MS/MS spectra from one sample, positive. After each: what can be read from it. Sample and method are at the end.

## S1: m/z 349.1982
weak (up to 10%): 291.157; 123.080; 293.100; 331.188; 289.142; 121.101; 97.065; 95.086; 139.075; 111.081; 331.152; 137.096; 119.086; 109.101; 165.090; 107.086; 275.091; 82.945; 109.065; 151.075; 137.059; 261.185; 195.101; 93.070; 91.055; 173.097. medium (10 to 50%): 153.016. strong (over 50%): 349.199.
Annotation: Likely formula C18H30O5 ([M+Na]+, ion C18H30NaO5+). Confidence 0.93. RT = 536 s.
Peak formulas, by exact mass: 349.199 = precursor; 331.188 = C18H28NaO4+ (loss of H2O); 291.157 = C15H24NaO4+ (loss of C3H6O); 289.142 = C15H22NaO4+ (loss of C3H8O); 261.185 = C17H25O2+ (loss of CH5NaO3); 173.097 = C12H13O+; 153.016 = C5H6NaO4+; 151.075 = C9H11O2+; 137.059 = C8H9O2+; 119.086 = C9H11+; 111.081 = C7H11O+; 109.101 = C8H13+; 109.065 = C7H9O+; 107.086 = C8H11+; 97.065 = C6H9O+; 95.086 = C7H11+; 93.070 = C7H9+; 91.055 = C7H7+

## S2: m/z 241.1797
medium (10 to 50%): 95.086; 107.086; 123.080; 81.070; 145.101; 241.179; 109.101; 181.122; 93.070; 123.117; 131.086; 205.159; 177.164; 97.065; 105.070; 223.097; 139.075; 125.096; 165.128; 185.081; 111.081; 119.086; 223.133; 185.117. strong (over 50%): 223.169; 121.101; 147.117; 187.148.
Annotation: Likely formula C14H24O3 ([M+H]+, ion C14H25O3+). Confidence 0.77. RT = 541 s.
Peak formulas, by exact mass: 241.179 = precursor; 223.169 = C14H23O2+ (loss of H2O); 205.159 = C14H21O+ (loss of 2 H2O); 187.148 = C14H19+ (loss of 3 H2O); 185.117 = C10H17O3+ (loss of C4H8); 181.122 = C11H17O2+ (loss of C3H8O); 177.164 = C13H21+ (loss of CH2O2 + H2O); 165.128 = C11H17O+ (loss of C3H8O2); 147.117 = C11H15+ (loss of C3H10O3); 145.101 = C11H13+ (loss of C3H12O3); 131.086 = C10H11+; 125.096 = C8H13O+; 123.117 = C9H15+; 119.086 = C9H11+; 111.081 = C7H11O+; 109.101 = C8H13+; 107.086 = C8H11+; 105.070 = C8H9+; 97.065 = C6H9O+; 95.086 = C7H11+; 93.070 = C7H9+; 81.070 = C6H9+

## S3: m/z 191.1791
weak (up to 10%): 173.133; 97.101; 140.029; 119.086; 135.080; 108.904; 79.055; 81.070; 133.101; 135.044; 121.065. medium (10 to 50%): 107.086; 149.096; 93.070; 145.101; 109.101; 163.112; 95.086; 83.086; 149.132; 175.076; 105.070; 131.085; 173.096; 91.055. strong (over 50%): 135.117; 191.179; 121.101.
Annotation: Composition C14H23+; not identified further. Confidence 1.00. RT = 549 s.
Peak formulas, by exact mass: 191.179 = precursor; 149.132 = C11H17+ (loss of C3H6); 135.117 = C10H15+ (loss of C4H8); 133.101 = C10H13+ (loss of C4H10); 119.086 = C9H11+ (loss of C5H12); 109.101 = C8H13+ (loss of C6H10); 107.086 = C8H11+ (loss of C6H12); 105.070 = C8H9+ (loss of C6H14); 97.101 = C7H13+ (loss of C7H10); 95.086 = C7H11+ (loss of C7H12); 93.070 = C7H9+ (loss of C7H14); 91.055 = C7H7+; 83.086 = C6H11+; 81.070 = C6H9+; 79.055 = C6H7+

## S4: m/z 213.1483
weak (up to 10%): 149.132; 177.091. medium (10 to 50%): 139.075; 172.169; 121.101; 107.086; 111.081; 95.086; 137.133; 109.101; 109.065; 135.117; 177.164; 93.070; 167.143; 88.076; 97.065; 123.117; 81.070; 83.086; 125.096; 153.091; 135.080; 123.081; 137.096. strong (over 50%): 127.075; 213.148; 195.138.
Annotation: Composition C12H21O3+; not identified further. Confidence 1.00. RT = 542 s.
Peak formulas, by exact mass: 213.148 = precursor; 195.138 = C12H19O2+ (loss of H2O); 167.143 = C11H19O+ (loss of CH2O2); 153.091 = C9H13O2+ (loss of C3H8O); 149.132 = C11H17+ (loss of CH2O2 + H2O); 137.133 = C10H17+ (loss of C2H4O3); 135.117 = C10H15+ (loss of C2H6O3); 135.080 = C9H11O+ (loss of C3H10O2); 127.075 = C7H11O2+ (loss of C5H10O); 125.096 = C8H13O+ (loss of C4H8O2); 123.117 = C9H15+ (loss of C3H6O3); 111.081 = C7H11O+; 109.101 = C8H13+; 109.065 = C7H9O+; 107.086 = C8H11+; 97.065 = C6H9O+; 95.086 = C7H11+; 93.070 = C7H9+; 83.086 = C6H11+; 81.070 = C6H9+

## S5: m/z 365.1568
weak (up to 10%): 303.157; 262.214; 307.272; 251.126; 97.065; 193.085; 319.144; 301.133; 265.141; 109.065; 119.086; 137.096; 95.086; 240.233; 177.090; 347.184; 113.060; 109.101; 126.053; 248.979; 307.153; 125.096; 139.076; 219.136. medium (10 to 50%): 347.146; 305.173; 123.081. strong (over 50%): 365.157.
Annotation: Likely formula C17H26O7 ([M+Na]+, ion C17H26NaO7+). Confidence 0.96. RT = 525 s.
Peak formulas, by exact mass: 365.157 = precursor; 347.146 = C17H24NaO6+ (loss of H2O); 307.153 = C15H24NaO5+ (loss of C2H2O2); 303.157 = C16H24NaO4+ (loss of CH2O3); 265.141 = C13H22NaO4+; 251.126 = C12H20NaO4+; 219.136 = C12H20NaO2+; 193.085 = C9H14NaO3+; 125.096 = C8H13O+; 119.086 = C9H11+; 113.060 = C6H9O2+; 109.101 = C8H13+; 109.065 = C7H9O+; 97.065 = C6H9O+; 95.086 = C7H11+

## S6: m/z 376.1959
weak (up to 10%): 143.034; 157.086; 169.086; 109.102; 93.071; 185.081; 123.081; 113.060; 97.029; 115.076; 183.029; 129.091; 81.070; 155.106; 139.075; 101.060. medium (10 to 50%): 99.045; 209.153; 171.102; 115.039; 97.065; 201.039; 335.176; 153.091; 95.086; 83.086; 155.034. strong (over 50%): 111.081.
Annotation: Likely formula C17H26O8 ([M+NH4]+, ion C17H30NO8+). Confidence 0.96. RT = 550 s.
Peak formulas, by exact mass: 209.153 = C13H21O2+; 201.039 = C8H9O6+; 185.081 = C9H13O4+; 183.029 = C8H7O5+; 171.102 = C9H15O3+; 169.086 = C9H13O3+; 157.086 = C8H13O3+; 155.106 = C9H15O2+; 155.034 = C7H7O4+; 153.091 = C9H13O2+; 143.034 = C6H7O4+; 129.091 = C7H13O2+; 115.076 = C6H11O2+; 115.039 = C5H7O3+; 113.060 = C6H9O2+; 111.081 = C7H11O+; 109.102 = C8H13+; 101.060 = C5H9O2+; 99.045 = C5H7O2+; 97.065 = C6H9O+; 97.029 = C5H5O2+; 95.086 = C7H11+; 93.071 = C7H9+; 83.086 = C6H11+; 81.070 = C6H9+

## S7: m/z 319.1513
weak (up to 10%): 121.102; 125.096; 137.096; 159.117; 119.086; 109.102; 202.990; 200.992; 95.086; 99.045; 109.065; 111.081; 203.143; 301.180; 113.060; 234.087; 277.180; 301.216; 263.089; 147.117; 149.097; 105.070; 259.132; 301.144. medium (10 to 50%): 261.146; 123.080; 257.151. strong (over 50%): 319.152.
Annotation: Likely formula C16H24O5 ([M+Na]+, ion C16H24NaO5+). Confidence 0.95. RT = 544 s.
Peak formulas, by exact mass: 319.152 = precursor; 263.089 = C12H16NaO5+ (loss of C4H8); 261.146 = C14H22NaO3+ (loss of C2H2O2); 259.132 = C14H20NaO3+ (loss of C2H4O2); 234.087 = C11H15NaO4+•; 203.143 = C14H19O+; 159.117 = C12H15+; 149.097 = C10H13O+; 147.117 = C11H15+; 125.096 = C8H13O+; 119.086 = C9H11+; 113.060 = C6H9O2+; 111.081 = C7H11O+; 109.102 = C8H13+; 109.065 = C7H9O+; 105.070 = C8H9+; 99.045 = C5H7O2+; 95.086 = C7H11+

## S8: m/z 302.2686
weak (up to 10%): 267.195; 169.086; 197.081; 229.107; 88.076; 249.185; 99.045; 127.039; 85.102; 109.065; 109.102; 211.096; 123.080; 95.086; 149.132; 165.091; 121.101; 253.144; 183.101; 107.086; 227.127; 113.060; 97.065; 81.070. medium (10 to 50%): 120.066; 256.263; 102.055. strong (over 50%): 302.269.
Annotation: Composition C17H36NO3+; not identified further. Confidence 0.96. RT = 543 s.
Peak formulas, by exact mass: 302.269 = precursor; 256.263 = C16H34NO+ (loss of CH2O2); 149.132 = C11H17+; 120.066 = C4H10NO3+; 113.060 = C6H9O2+; 109.102 = C8H13+; 109.065 = C7H9O+; 107.086 = C8H11+; 102.055 = C4H8NO2+; 99.045 = C5H7O2+; 97.065 = C6H9O+; 95.086 = C7H11+; 88.076 = C4H10NO+; 85.102 = C6H13+; 81.070 = C6H9+

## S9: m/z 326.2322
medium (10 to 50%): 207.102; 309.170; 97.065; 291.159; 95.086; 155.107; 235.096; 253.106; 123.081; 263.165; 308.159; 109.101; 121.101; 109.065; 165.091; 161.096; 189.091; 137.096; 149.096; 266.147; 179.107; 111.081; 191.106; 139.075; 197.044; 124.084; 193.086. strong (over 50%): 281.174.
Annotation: Composition C18H32NO4+; not identified further. Confidence 0.95. RT = 537 s.
Peak formulas, by exact mass: 281.174 = C16H25O4+ (loss of C2H7N); 263.165 = C16H23O3+ (loss of C2H9NO); 179.107 = C11H15O2+; 165.091 = C10H13O2+; 161.096 = C11H13O+; 155.107 = C9H15O2+; 149.096 = C10H13O+; 111.081 = C7H11O+; 109.101 = C8H13+; 109.065 = C7H9O+; 97.065 = C6H9O+; 95.086 = C7H11+

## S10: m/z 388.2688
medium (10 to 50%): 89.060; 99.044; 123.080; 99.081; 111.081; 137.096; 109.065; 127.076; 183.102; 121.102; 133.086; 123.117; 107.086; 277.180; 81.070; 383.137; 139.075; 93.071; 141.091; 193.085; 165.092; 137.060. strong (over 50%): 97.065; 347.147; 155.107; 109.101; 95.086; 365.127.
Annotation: Likely formula C20H34O6 ([M+NH4]+, ion C20H38NO6+). Confidence 0.96. RT = 545 s.
Peak formulas, by exact mass: 277.180 = C17H25O3+; 183.102 = C10H15O3+; 165.092 = C10H13O2+; 155.107 = C9H15O2+; 141.091 = C8H13O2+; 137.060 = C8H9O2+; 133.086 = C6H13O3+; 127.076 = C7H11O2+; 123.117 = C9H15+; 111.081 = C7H11O+; 109.101 = C8H13+; 109.065 = C7H9O+; 107.086 = C8H11+; 99.081 = C6H11O+; 99.044 = C5H7O2+; 97.065 = C6H9O+; 95.086 = C7H11+; 93.071 = C7H9+; 89.060 = C4H9O2+; 81.070 = C6H9+

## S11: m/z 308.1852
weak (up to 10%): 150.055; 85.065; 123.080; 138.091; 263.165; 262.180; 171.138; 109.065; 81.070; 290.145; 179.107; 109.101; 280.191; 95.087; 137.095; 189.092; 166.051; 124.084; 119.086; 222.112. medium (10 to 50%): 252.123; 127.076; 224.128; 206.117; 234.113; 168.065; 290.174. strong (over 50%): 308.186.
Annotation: Likely formula C17H25NO4 ([M+H]+, ion C17H26NO4+). Confidence 0.94. RT = 524 s.
Peak formulas, by exact mass: 308.186 = precursor; 280.191 = C16H26NO3+ (loss of CO); 263.165 = C16H23O3+ (loss of CH3NO); 262.180 = C16H24NO2+ (loss of CH2O2); 252.123 = C13H18NO4+ (loss of C4H8); 234.113 = C13H16NO3+ (loss of C4H10O); 224.128 = C12H18NO3+ (loss of C5H8O); 222.112 = C12H16NO3+ (loss of C5H10O); 206.117 = C12H16NO2+; 189.092 = C12H13O2+; 179.107 = C11H15O2+; 171.138 = C10H19O2+; 168.065 = C8H10NO3+; 166.051 = C8H8NO3+; 150.055 = C8H8NO2+; 138.091 = C8H12NO+; 127.076 = C7H11O2+; 119.086 = C9H11+; 109.101 = C8H13+; 109.065 = C7H9O+; 95.087 = C7H11+; 85.065 = C5H9O+; 81.070 = C6H9+

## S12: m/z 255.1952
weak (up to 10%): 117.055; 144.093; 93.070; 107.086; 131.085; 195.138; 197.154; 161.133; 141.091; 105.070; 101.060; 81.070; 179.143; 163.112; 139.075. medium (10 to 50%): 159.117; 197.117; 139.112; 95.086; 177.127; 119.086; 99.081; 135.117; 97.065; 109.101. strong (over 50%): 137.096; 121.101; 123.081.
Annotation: Composition C15H27O3+; not identified further. Confidence 1.00. RT = 526 s.
Peak formulas, by exact mass: 197.154 = C12H21O2+ (loss of C3H6O); 197.117 = C11H17O3+ (loss of C4H10); 195.138 = C12H19O2+ (loss of C3H8O); 177.127 = C12H17O+ (loss of C3H10O2); 161.133 = C12H17+ (loss of C3H10O3); 159.117 = C12H15+ (loss of C3H12O3); 141.091 = C8H13O2+; 139.112 = C9H15O+; 135.117 = C10H15+; 131.085 = C10H11+; 119.086 = C9H11+; 117.055 = C5H9O3+; 109.101 = C8H13+; 107.086 = C8H11+; 105.070 = C8H9+; 99.081 = C6H11O+; 97.065 = C6H9O+; 95.086 = C7H11+; 93.070 = C7H9+

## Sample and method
Acquired on: Q Exactive
This injection: run type: blank; method: IODA acquisition, positive mode
Study: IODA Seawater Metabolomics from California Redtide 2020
